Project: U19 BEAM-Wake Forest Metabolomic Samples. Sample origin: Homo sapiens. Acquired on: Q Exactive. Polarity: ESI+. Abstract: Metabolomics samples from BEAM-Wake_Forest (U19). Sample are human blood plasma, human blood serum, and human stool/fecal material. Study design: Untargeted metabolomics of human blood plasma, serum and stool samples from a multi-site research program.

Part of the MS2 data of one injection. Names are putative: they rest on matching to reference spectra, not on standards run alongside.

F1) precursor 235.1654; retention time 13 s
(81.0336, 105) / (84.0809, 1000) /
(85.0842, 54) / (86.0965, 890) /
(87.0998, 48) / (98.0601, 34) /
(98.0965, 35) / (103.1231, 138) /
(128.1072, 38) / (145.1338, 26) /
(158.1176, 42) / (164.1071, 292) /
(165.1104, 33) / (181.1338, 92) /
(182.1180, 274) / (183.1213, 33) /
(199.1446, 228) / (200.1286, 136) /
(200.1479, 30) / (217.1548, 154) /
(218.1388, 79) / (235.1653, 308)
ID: Ion C10H23N2O4+, likely [M+H]+ of C10H22N2O4; structure open. Likely class: Organooxygen compounds. Estimated probability 0.97.
Possible structures for C10H22N2O4 [M+H]+ (probability): 1-(5-aminopentylamino)-3,4,5-trihydroxypentan-2-one, NCCCCCNCC(=O)C(O)C(O)CO: 0.39; NCCCCCNCC1OC(O)C(O)C1O (in silico): 0.03; other: 0.58
Peaks: 81.0336 C5H5O+; 84.0809 C5H10N+; 86.0965 C5H12N+; 103.1231 C5H15N2+; 158.1176 C8H16NO2+; 164.1071 C10H14NO+; 181.1338 C10H17N2O+; 182.1180 C10H16NO2+; 199.1446 C10H19N2O2+; 200.1286 C10H18NO3+; 217.1548 C10H21N2O3+; 218.1388 C10H20NO4+; 235.1653 precursor

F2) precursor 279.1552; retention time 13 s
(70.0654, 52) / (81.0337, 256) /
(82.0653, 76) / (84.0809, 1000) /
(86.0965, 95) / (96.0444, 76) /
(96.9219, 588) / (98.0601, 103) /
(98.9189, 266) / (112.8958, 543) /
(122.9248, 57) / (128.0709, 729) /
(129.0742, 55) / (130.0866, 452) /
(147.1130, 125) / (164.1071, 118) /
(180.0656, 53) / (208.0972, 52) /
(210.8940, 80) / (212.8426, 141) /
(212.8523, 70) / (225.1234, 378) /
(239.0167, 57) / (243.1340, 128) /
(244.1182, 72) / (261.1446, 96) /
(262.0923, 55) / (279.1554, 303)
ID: Ion C11H23N2O6+, likely [M+H]+ of C11H22N2O6; structure open. Estimated probability 0.92.
Possible structures for C11H22N2O6 [M+H]+ (probability): NC(CCCCNCC(=O)C(O)C(O)CO)C(=O)O: 0.39; NC(CCCCNCC1(O)OCC(O)C1O)C(=O)O: 0.17; other: 0.44
Peaks: 70.0654 C4H8N+; 81.0337 C5H5O+; 82.0653 C5H8N+; 84.0809 C5H10N+; 86.0965 C5H12N+; 96.0444 C5H6NO+; 98.0601 C5H8NO+; 128.0709 C6H10NO2+; 130.0866 C6H12NO2+; 147.1130 C6H15N2O2+; 164.1071 C10H14NO+; 180.0656 C9H10NO3+; 208.0972 C11H14NO3+; 225.1234 C11H17N2O3+; 243.1340 C11H19N2O4+; 244.1182 C11H18NO5+; 261.1446 C11H21N2O5+; 279.1554 precursor

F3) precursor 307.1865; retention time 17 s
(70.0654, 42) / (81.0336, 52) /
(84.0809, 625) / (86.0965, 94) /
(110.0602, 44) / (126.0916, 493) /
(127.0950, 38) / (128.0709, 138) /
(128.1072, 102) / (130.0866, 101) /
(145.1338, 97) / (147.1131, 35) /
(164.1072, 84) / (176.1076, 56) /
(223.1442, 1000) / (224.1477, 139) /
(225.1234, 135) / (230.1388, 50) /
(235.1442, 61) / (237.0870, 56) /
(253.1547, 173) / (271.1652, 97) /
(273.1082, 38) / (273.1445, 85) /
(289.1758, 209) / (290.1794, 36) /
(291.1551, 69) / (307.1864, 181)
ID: Ion C13H27N2O6+, likely [M+H]+ of C13H26N2O6; structure open. Likely class: Organooxygen compounds. Estimated probability 0.97.
Possible structures for C13H26N2O6 [M+H]+ (probability): CC(=O)NCCCCCNCC(=O)C(O)C(O)C(O)CO (in silico): 0.18; CC(=O)NCCCCCNCC1(O)OC(CO)C(O)C1O (in silico): 0.03; other: 0.79
Peaks: 70.0654 C4H8N+; 81.0336 C5H5O+; 84.0809 C5H10N+; 86.0965 C5H12N+; 110.0602 C6H8NO+; 126.0916 C7H12NO+; 128.0709 C6H10NO2+; 128.1072 C7H14NO+; 130.0866 C6H12NO2+; 145.1338 C7H17N2O+; 164.1072 C10H14NO+; 176.1076 C11H14NO+; 223.1442 C12H19N2O2+; 225.1234 C11H17N2O3+; 230.1388 C11H20NO4+; 235.1442 C13H19N2O2+; 253.1547 C13H21N2O3+; 271.1652 C13H23N2O4+; 273.1445 C12H21N2O5+; 289.1758 C13H25N2O5+; 291.1551 C12H23N2O6+; 307.1864 precursor

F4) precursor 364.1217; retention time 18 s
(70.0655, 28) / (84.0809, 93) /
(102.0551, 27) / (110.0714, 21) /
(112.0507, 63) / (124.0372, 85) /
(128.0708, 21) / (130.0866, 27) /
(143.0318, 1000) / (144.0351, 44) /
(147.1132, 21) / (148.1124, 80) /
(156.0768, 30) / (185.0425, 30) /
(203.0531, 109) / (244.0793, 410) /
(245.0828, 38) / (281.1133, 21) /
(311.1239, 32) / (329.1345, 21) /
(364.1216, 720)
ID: Ion C12H23NNaO10+, likely [M+Na]+ of C12H23NO10; structure open. Estimated probability 0.94.
Peaks: 84.0809 C5H10N+; 124.0372 C4H7NNaO2+; 143.0318 C4H8NaO4+; 148.1124 C10H14N+; 203.0531 C6H12NaO6+; 244.0793 C8H15NNaO6+; 364.1216 precursor

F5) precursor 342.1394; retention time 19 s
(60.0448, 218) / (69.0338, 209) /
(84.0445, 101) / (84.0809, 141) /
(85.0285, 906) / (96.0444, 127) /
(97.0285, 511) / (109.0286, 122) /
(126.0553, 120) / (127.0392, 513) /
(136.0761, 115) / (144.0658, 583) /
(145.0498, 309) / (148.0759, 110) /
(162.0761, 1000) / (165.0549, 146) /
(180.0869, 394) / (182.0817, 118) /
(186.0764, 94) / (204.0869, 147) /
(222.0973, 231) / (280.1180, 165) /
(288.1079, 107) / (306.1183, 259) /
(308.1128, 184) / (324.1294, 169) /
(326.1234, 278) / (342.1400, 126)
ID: Ion formula C12H24NO10+; adduct and structure open. Estimated probability 1.00.
Peaks: 60.0448 C2H6NO+; 69.0338 C4H5O+; 84.0445 C4H6NO+; 84.0809 C5H10N+; 85.0285 C4H5O2+; 96.0444 C5H6NO+; 97.0285 C5H5O2+; 109.0286 C6H5O2+; 126.0553 C6H8NO2+; 127.0392 C6H7O3+; 136.0761 C8H10NO+; 144.0658 C6H10NO3+; 145.0498 C6H9O4+; 148.0759 C9H10NO+; 162.0761 C6H12NO4+; 165.0549 C9H9O3+; 180.0869 C6H14NO5+; 182.0817 C9H12NO3+; 186.0764 C8H12NO4+; 204.0869 C8H14NO5+; 222.0973 C8H16NO6+; 288.1079 C12H18NO7+; 306.1183 C12H20NO8+; 324.1294 C12H22NO9+; 342.1400 precursor

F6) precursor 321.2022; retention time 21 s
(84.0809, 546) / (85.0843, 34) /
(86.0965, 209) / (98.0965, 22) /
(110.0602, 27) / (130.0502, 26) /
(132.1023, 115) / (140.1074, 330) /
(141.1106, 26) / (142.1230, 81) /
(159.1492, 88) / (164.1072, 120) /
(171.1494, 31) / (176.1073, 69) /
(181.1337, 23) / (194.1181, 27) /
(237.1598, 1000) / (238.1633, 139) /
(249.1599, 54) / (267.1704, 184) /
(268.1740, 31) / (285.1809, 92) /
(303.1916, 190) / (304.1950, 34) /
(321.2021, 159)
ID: Ion C14H29N2O6+, likely [M+H]+ of C14H28N2O6; structure open. Estimated probability 0.97.
Possible structures for C14H28N2O6 [M+H]+ (probability): CCC(=O)NCCCCCNCC(=O)C(O)C(O)C(O)CO (in silico): 0.20; other: 0.80
Peaks: 84.0809 C5H10N+; 86.0965 C5H12N+; 132.1023 C6H14NO2+; 140.1074 C8H14NO+; 142.1230 C8H16NO+; 159.1492 C8H19N2O+; 164.1072 C10H14NO+; 176.1073 C11H14NO+; 237.1598 C13H21N2O2+; 249.1599 C14H21N2O2+; 267.1704 C14H23N2O3+; 285.1809 C14H25N2O4+; 303.1916 C14H27N2O5+; 321.2021 precursor

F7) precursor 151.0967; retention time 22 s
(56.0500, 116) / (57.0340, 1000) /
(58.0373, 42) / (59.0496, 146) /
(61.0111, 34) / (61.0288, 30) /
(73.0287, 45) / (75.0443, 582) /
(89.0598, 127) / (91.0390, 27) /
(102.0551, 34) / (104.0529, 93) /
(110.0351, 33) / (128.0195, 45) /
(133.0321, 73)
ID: Ion C6H15O4+, likely [M+H]+ of C6H14O4; structure open. Estimated probability 0.99.
Peaks: 57.0340 C3H5O+; 59.0496 C3H7O+; 73.0287 C3H5O2+; 75.0443 C3H7O2+; 89.0598 C4H9O2+

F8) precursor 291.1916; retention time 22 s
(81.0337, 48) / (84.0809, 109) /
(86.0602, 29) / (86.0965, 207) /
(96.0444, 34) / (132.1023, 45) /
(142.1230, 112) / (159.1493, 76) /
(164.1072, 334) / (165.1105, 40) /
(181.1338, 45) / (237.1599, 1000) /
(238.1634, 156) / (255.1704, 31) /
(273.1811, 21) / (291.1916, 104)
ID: Tentative composition C13H27N2O5+. Estimated probability 0.51.
Possible structures for C13H26N2O5 [M+H]+ (probability): CCC(=O)NCCCCCNCC(=O)C(O)C(O)CO (in silico): 0.13; other: 0.87
Peaks: 81.0337 C5H5O+; 84.0809 C5H10N+; 86.0965 C5H12N+; 132.1023 C6H14NO2+; 142.1230 C8H16NO+; 159.1493 C8H19N2O+; 164.1072 C10H14NO+; 181.1338 C10H17N2O+; 237.1599 C13H21N2O2+; 291.1916 precursor

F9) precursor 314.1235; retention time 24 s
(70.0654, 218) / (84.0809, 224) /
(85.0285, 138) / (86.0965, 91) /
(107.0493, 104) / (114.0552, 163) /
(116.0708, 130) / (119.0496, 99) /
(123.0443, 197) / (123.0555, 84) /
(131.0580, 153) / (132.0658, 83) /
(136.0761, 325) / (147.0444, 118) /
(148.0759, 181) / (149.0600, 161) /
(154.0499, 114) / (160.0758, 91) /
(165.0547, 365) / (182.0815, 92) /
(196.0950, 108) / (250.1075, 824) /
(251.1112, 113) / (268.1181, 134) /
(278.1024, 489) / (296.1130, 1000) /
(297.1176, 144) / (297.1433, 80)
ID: Ion C14H20NO7+, likely [M+H]+ of C14H19NO7; structure open. Likely class: Carboxylic acids and derivatives. Estimated probability 0.98.
Possible structures for C14H19NO7 [M+H]+ (probability): O=C(O)C(Cc1ccc(O)cc1)NCC1(O)OCC(O)C1O (in silico): 0.13; O=C(O)C(Cc1ccc(O)cc1)NCC(=O)C(O)C(O)CO (in silico): 0.06; other: 0.81
Peaks: 70.0654 C4H8N+; 84.0809 C5H10N+; 85.0285 C4H5O2+; 86.0965 C5H12N+; 107.0493 C7H7O+; 114.0552 C5H8NO2+; 116.0708 C5H10NO2+; 119.0496 C8H7O+; 123.0443 C7H7O2+; 132.0658 C5H10NO3+; 136.0761 C8H10NO+; 147.0444 C9H7O2+; 148.0759 C9H10NO+; 149.0600 C9H9O2+; 154.0499 C7H8NO3+; 160.0758 C10H10NO+; 165.0547 C9H9O3+; 182.0815 C9H12NO3+; 250.1075 C13H16NO4+; 268.1181 C13H18NO5+; 278.1024 C14H16NO5+; 296.1130 C14H18NO6+

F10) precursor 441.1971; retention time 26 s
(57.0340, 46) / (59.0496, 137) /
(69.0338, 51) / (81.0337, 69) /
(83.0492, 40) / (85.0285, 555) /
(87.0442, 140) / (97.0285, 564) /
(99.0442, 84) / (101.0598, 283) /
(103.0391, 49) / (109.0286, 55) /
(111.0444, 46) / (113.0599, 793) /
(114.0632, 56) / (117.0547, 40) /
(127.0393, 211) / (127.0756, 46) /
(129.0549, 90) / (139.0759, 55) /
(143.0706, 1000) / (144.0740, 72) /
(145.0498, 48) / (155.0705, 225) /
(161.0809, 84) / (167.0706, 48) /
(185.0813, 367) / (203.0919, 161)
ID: Ion formula C18H33O12+; adduct and structure open. Estimated probability 0.92.
Peaks: 57.0340 C3H5O+; 59.0496 C3H7O+; 69.0338 C4H5O+; 81.0337 C5H5O+; 83.0492 C5H7O+; 85.0285 C4H5O2+; 87.0442 C4H7O2+; 97.0285 C5H5O2+; 99.0442 C5H7O2+; 101.0598 C5H9O2+; 103.0391 C4H7O3+; 109.0286 C6H5O2+; 111.0444 C6H7O2+; 113.0599 C6H9O2+; 117.0547 C5H9O3+; 127.0393 C6H7O3+; 127.0756 C7H11O2+; 129.0549 C6H9O3+; 139.0759 C8H11O2+; 143.0706 C7H11O3+; 145.0498 C6H9O4+; 155.0705 C8H11O3+; 161.0809 C7H13O4+; 167.0706 C9H11O3+; 185.0813 C9H13O4+; 203.0919 C9H15O5+

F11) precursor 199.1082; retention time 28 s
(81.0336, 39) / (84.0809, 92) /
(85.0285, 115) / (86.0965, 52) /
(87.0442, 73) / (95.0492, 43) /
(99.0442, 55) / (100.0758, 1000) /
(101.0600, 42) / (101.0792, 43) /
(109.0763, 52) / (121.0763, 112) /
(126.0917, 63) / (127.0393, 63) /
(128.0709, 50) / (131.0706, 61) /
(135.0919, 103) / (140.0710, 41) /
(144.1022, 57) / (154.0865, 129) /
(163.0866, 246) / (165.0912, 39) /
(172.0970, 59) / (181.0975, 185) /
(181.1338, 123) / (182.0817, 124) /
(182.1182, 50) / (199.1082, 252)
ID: Ion C9H15N2O3+, likely [M+H]+ of C9H14N2O3; structure open. Estimated probability 0.90.
Possible structures for C9H14N2O3 [M+H]+ (probability): 2-Methyl-3-(2',3',4'-trihydroxybutyl)pyrazine, Cc1nccnc1CC(O)C(O)CO: 0.36; 4-(6-methylpyrazin-2-yl)butane-1,2,3-triol, Cc1cncc(CC(O)C(O)CO)n1: 0.13; other: 0.51
Peaks: 84.0809 C5H10N+; 85.0285 C4H5O2+; 86.0965 C5H12N+; 87.0442 C4H7O2+; 95.0492 C6H7O+; 99.0442 C5H7O2+; 100.0758 C5H10NO+; 101.0600 C5H9O2+; 109.0763 C6H9N2+; 121.0763 C7H9N2+; 126.0917 C7H12NO+; 127.0393 C6H7O3+; 128.0709 C6H10NO2+; 131.0706 C6H11O3+; 135.0919 C8H11N2+; 140.0710 C7H10NO2+; 144.1022 C7H14NO2+; 154.0865 C8H12NO2+; 163.0866 C9H11N2O+; 172.0970 C8H14NO3+; 181.0975 C9H13N2O2+; 182.0817 C9H12NO3+; 199.1082 precursor

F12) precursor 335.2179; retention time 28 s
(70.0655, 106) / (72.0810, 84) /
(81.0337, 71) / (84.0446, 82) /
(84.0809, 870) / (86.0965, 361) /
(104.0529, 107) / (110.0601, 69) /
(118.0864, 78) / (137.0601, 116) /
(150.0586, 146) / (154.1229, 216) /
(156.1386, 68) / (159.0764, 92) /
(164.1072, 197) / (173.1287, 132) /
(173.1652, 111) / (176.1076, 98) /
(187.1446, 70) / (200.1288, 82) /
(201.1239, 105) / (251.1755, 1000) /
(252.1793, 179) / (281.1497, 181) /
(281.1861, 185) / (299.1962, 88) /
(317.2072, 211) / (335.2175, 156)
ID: Ion C15H31N2O6+, likely [M+H]+ of C15H30N2O6; structure open. Estimated probability 0.94.
Possible structures for C15H30N2O6 [M+H]+ (probability): CCCC(=O)NCCCCCNCC(=O)C(O)C(O)C(O)CO (in silico): 0.11; other: 0.89
Peaks: 70.0655 C4H8N+; 72.0810 C4H10N+; 81.0337 C5H5O+; 84.0446 C4H6NO+; 84.0809 C5H10N+; 86.0965 C5H12N+; 110.0601 C6H8NO+; 118.0864 C5H12NO2+; 137.0601 C8H9O2+; 154.1229 C9H16NO+; 156.1386 C9H18NO+; 159.0764 C6H11N2O3+; 164.1072 C10H14NO+; 173.1287 C8H17N2O2+; 173.1652 C9H21N2O+; 176.1076 C11H14NO+; 187.1446 C9H19N2O2+; 200.1288 C10H18NO3+; 201.1239 C9H17N2O3+; 251.1755 C14H23N2O2+; 281.1861 C15H25N2O3+; 299.1962 C15H27N2O4+; 317.2072 C15H29N2O5+; 335.2175 precursor

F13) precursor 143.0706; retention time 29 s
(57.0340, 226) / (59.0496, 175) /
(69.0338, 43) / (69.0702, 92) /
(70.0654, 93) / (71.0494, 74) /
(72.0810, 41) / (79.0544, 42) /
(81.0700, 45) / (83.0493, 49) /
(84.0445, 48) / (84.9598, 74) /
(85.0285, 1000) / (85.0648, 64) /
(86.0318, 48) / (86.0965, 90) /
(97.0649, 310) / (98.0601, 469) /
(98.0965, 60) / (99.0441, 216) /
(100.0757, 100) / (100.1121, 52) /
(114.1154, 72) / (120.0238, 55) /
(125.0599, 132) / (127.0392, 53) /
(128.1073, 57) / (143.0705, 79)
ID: Ion formula C7H11O3+; adduct and structure open. Estimated probability 0.99.
Peaks: 57.0340 C3H5O+; 59.0496 C3H7O+; 69.0338 C4H5O+; 69.0702 C5H9+; 71.0494 C4H7O+; 79.0544 C6H7+; 81.0700 C6H9+; 83.0493 C5H7O+; 85.0285 C4H5O2+; 85.0648 C5H9O+; 97.0649 C6H9O+; 99.0441 C5H7O2+; 125.0599 C7H9O2+; 127.0392 C6H7O3+; 143.0705 precursor

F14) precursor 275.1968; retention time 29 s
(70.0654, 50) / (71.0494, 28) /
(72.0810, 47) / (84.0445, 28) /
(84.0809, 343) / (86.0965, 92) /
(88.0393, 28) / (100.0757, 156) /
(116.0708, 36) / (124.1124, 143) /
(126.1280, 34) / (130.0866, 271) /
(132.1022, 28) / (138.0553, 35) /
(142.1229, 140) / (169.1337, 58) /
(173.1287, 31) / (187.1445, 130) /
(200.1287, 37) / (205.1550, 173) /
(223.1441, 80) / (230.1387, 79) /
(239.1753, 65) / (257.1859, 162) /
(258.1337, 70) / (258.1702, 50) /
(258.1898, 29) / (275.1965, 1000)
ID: Ion formula C13H27N2O4+; adduct and structure open. Likely class: Carboxylic acids and derivatives. Estimated probability 1.00.
Peaks: 70.0654 C4H8N+; 71.0494 C4H7O+; 72.0810 C4H10N+; 84.0445 C4H6NO+; 84.0809 C5H10N+; 86.0965 C5H12N+; 88.0393 C3H6NO2+; 100.0757 C5H10NO+; 116.0708 C5H10NO2+; 124.1124 C8H14N+; 126.1280 C8H16N+; 130.0866 C6H12NO2+; 132.1022 C6H14NO2+; 138.0553 C7H8NO2+; 142.1229 C8H16NO+; 169.1337 C9H17N2O+; 173.1287 C8H17N2O2+; 187.1445 C9H19N2O2+; 200.1287 C10H18NO3+; 205.1550 C9H21N2O3+; 223.1441 C12H19N2O2+; 230.1387 C11H20NO4+; 239.1753 C13H23N2O2+; 257.1859 C13H25N2O3+; 258.1702 C13H24NO4+; 275.1965 precursor

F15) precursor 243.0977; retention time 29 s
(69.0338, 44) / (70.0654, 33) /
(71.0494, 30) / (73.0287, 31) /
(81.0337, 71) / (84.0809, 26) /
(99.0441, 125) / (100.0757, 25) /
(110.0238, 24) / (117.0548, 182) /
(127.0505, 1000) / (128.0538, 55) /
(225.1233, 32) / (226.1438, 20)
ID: Putatively Thymidine (C10H14N2O5, [M+H]+): Cc1cn(C2CC(O)C(CO)O2)c(=O)[nH]c1=O. Belongs to Pyrimidine nucleosides.
Peaks: 69.0338 C4H5O+; 71.0494 C4H7O+; 73.0287 C3H5O2+; 81.0337 C5H5O+; 99.0441 C5H7O2+; 110.0238 C5H4NO2+; 117.0548 C5H9O3+ (piece *C1CC(O)C(CO)O1); 127.0505 C5H7N2O2+ (piece *n1cc(C)c(=O)[nH]c1=O)

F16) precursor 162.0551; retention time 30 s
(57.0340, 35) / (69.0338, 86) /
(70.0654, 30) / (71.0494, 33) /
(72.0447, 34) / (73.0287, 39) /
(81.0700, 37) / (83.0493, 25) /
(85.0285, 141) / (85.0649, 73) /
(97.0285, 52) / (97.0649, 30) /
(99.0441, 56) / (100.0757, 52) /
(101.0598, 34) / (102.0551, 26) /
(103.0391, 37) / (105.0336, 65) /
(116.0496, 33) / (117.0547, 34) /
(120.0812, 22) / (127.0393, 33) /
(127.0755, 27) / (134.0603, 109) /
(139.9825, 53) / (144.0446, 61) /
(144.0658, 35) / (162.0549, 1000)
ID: Level 4: C9H8NO2+.
Peaks: 57.0340 C3H5O+; 69.0338 C4H5O+; 73.0287 C3H5O2+; 85.0285 C4H5O2+; 97.0285 C5H5O2+; 105.0336 C7H5O+; 116.0496 C8H6N+; 134.0603 C8H8NO+; 144.0446 C9H6NO+; 162.0549 precursor

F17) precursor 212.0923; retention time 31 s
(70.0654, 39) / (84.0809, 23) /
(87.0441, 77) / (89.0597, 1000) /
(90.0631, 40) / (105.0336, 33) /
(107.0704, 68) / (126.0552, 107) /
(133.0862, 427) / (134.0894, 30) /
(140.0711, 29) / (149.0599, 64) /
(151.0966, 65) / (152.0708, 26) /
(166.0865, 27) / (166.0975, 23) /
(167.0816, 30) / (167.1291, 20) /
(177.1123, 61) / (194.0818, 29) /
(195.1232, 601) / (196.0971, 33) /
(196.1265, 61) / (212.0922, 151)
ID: Ion formula C10H14NO4+; adduct and structure open. Estimated probability 0.94.
Peaks: 87.0441 C4H7O2+; 89.0597 C4H9O2+; 107.0704 C4H11O3+; 126.0552 C6H8NO2+; 149.0599 C9H9O2+; 212.0922 precursor

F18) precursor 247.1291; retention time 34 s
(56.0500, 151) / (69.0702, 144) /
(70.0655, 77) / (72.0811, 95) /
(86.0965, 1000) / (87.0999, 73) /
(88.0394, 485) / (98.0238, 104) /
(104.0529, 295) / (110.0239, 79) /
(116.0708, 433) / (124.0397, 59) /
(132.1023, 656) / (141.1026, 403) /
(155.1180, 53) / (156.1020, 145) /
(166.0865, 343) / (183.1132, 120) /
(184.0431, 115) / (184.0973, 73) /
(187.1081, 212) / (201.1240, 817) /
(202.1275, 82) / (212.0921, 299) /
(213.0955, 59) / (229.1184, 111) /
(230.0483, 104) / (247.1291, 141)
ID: Level 2: aspartylleucine | C10H18N2O5 | [M+H]+ | CC(C)CC(NC(=O)C(N)CC(=O)O)C(=O)O Isomers are not excluded.
Peaks: 56.0500 C3H6N+; 69.0702 C5H9+; 70.0655 C4H8N+; 72.0811 C4H10N+; 86.0965 C5H12N+; 88.0394 C3H6NO2+; 98.0238 C4H4NO2+; 110.0239 C5H4NO2+; 116.0708 C5H10NO2+; 124.0397 C6H6NO2+; 132.1023 C6H14NO2+; 141.1026 C7H13N2O+; 155.1180 C8H15N2O+; 156.1020 C8H14NO2+; 166.0865 C9H12NO2+; 183.1132 C9H15N2O2+; 184.0973 C9H14NO3+; 187.1081 C8H15N2O3+; 201.1240 C9H17N2O3+; 212.0921 C10H14NO4+; 229.1184 C10H17N2O4+; 247.1291 precursor

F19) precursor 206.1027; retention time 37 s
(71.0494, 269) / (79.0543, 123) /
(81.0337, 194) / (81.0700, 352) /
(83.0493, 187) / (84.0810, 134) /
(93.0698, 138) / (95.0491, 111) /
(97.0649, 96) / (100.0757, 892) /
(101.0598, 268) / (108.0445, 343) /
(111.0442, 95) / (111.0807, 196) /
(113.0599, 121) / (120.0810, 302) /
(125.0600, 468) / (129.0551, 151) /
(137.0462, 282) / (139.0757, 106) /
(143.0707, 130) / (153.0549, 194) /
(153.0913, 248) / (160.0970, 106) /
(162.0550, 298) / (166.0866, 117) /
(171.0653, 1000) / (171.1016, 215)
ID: Ion formula C8H16NO5+; adduct and structure open. Estimated probability 0.98.
Peaks: 71.0494 C4H7O+; 79.0543 C6H7+; 81.0337 C5H5O+; 81.0700 C6H9+; 83.0493 C5H7O+; 93.0698 C7H9+; 95.0491 C6H7O+; 97.0649 C6H9O+; 101.0598 C5H9O2+; 111.0442 C6H7O2+; 111.0807 C7H11O+; 113.0599 C6H9O2+; 125.0600 C7H9O2+; 129.0551 C6H9O3+; 143.0707 C7H11O3+; 153.0549 C8H9O3+; 160.0970 C7H14NO3+; 171.0653 C8H11O4+

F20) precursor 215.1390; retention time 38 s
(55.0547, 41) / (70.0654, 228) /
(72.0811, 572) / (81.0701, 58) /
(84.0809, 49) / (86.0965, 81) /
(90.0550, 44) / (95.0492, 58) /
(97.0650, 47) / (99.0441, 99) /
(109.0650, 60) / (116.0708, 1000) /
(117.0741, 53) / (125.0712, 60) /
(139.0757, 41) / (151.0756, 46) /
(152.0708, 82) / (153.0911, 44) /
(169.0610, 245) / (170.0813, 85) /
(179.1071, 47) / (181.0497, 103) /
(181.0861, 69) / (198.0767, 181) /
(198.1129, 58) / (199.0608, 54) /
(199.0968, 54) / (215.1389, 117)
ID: Ion formula C10H19N2O3+; adduct and structure open. Estimated probability 1.00.
Peaks: 55.0547 C4H7+; 70.0654 C4H8N+; 72.0811 C4H10N+; 81.0701 C6H9+; 84.0809 C5H10N+; 86.0965 C5H12N+; 90.0550 C3H8NO2+; 95.0492 C6H7O+; 97.0650 C6H9O+; 99.0441 C5H7O2+; 109.0650 C7H9O+; 116.0708 C5H10NO2+; 125.0712 C6H9N2O+; 139.0757 C8H11O2+; 151.0756 C9H11O2+; 152.0708 C8H10NO2+; 153.0911 C9H13O2+; 170.0813 C8H12NO3+; 198.1129 C10H16NO3+; 215.1389 precursor

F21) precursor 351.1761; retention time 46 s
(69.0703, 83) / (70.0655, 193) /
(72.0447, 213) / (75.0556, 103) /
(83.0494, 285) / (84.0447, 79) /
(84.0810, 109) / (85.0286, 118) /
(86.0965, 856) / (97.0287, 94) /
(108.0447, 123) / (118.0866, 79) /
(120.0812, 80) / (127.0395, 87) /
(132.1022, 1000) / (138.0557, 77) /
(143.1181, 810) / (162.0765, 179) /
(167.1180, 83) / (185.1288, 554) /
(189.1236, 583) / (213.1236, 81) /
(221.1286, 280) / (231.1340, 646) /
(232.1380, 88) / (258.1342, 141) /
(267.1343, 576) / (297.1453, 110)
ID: Ion C14H27N2O8+, likely [M+H]+ of C14H26N2O8; structure open. Likely class: Carboxylic acids and derivatives. Estimated probability 0.96.
Peaks: 69.0703 C5H9+; 70.0655 C4H8N+; 72.0447 C3H6NO+; 75.0556 C2H7N2O+; 83.0494 C5H7O+; 84.0447 C4H6NO+; 84.0810 C5H10N+; 85.0286 C4H5O2+; 86.0965 C5H12N+; 97.0287 C5H5O2+; 108.0447 C6H6NO+; 118.0866 C5H12NO2+; 120.0812 C8H10N+; 127.0395 C6H7O3+; 132.1022 C6H14NO2+; 138.0557 C7H8NO2+; 143.1181 C7H15N2O+; 162.0765 C6H12NO4+; 167.1180 C9H15N2O+; 185.1288 C9H17N2O2+; 189.1236 C8H17N2O3+; 213.1236 C10H17N2O3+; 221.1286 C12H17N2O2+; 231.1340 C10H19N2O4+; 258.1342 C12H20NO5+; 267.1343 C13H19N2O4+; 297.1453 C14H21N2O5+

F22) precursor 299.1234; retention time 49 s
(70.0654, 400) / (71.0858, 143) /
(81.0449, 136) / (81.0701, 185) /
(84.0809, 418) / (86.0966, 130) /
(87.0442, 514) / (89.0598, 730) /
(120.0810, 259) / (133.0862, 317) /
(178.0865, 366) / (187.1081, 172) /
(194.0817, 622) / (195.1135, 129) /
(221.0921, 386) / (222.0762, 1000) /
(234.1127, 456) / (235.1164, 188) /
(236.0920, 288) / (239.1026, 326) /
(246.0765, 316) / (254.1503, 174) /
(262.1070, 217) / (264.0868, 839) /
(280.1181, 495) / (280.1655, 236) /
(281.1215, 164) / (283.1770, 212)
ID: Ion formula C13H19N2O6+; adduct and structure open. Estimated probability 0.99.
Possible structures for C13H15NO6 [M+NH4]+ (probability): O=C(O)CCc1cc(O)c2n(c1=O)C(C(=O)O)CCC2: 0.11; other: 0.89
Peaks: 70.0654 C4H8N+; 71.0858 C5H11+; 81.0449 C4H5N2+; 81.0701 C6H9+; 84.0809 C5H10N+; 86.0966 C5H12N+; 87.0442 C4H7O2+; 89.0598 C4H9O2+; 120.0810 C8H10N+; 133.0862 C6H13O3+; 178.0865 C10H12NO2+; 187.1081 C8H15N2O3+; 194.0817 C10H12NO3+; 195.1135 C10H15N2O2+; 221.0921 C11H13N2O3+; 222.0762 C11H12NO4+; 236.0920 C12H14NO4+; 239.1026 C11H15N2O4+; 246.0765 C13H12NO4+; 264.0868 C13H14NO5+
